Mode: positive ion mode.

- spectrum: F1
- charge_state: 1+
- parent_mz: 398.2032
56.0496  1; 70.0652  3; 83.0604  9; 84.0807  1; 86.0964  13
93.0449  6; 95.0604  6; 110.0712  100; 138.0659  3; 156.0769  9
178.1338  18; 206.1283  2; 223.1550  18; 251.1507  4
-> Composition C17H28N5O6+; not identified further. Likely class: Polypeptides. Confidence 1.00. RT = 635 s Collision energy 50.
Assigned peaks: 251.1507: C12H19N4O2+; 223.1550: C11H19N4O+; 178.1338: C10H16N3+; 156.0769: C6H10N3O2+; 110.0712: C5H8N3+; 95.0604: C5H7N2+; 93.0449: C5H5N2+; 86.0964: C5H12N+; 83.0604: C4H7N2+

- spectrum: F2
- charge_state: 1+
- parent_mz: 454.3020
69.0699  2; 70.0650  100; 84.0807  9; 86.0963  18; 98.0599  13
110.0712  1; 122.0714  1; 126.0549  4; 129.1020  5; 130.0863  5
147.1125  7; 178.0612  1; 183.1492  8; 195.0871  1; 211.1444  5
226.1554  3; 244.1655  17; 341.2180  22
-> Ion C22H40N5O5+, likely [M+H]+ of C22H39N5O5; structure open. Likely class: Polypeptides. Confidence 1.00. RT = 635 s Collision energy 50.
Assigned peaks: 341.2180: C16H29N4O4+; 244.1655: C11H22N3O3+; 211.1444: C11H19N2O2+; 183.1492: C10H19N2O+; 147.1125: C6H15N2O2+; 130.0863: C6H12NO2+; 129.1020: C6H13N2O+; 126.0549: C6H8NO2+; 98.0599: C5H8NO+; 86.0963: C5H12N+; 84.0807: C5H10N+; 70.0650: C4H8N+
Structure candidates for C22H39N5O5 [M+H]+, most likely first: 0.20 CCC(C)C(N)C(=O)N1CCCC1C(=O)N1CCCC1C(=O)NC(CCCCN)C(=O)O (in silico); 0.80 something else

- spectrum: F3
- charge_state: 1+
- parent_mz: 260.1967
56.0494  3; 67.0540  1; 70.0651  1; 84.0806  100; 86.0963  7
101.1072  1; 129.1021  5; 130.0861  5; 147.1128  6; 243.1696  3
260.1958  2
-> Neutral formula C12H25N3O3 ([M+H]+); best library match H-Lys-Leu-OH, SMILES C(CCCN)C(N)C(=O)NC(CC(C)C)C(=O)O. Stereochemistry is not determined. Compound class: Organic acids and derivatives > Carboxylic acids and derivatives. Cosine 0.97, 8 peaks. RT = 635 s Collision energy 50.
Assigned peaks: 260.1958: C12H26N3O3+ precursor; 243.1696: C12H23N2O3+; 147.1128: C6H15N2O2+; 130.0861: C6H12NO2+; 129.1021: C6H13N2O+; 101.1072: C5H13N2+; 86.0963: C5H12N+; 84.0806: C5H10N+; 67.0540: C5H7+; 56.0494: C3H6N+

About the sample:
Organism: Escherichia coli
Mass spectrometer: Thermo Orbitrap Exploris 240
Strain: clinical isolate
Time: 0 h
Material: culture supernatant
Treatment: untreated growth control
Study: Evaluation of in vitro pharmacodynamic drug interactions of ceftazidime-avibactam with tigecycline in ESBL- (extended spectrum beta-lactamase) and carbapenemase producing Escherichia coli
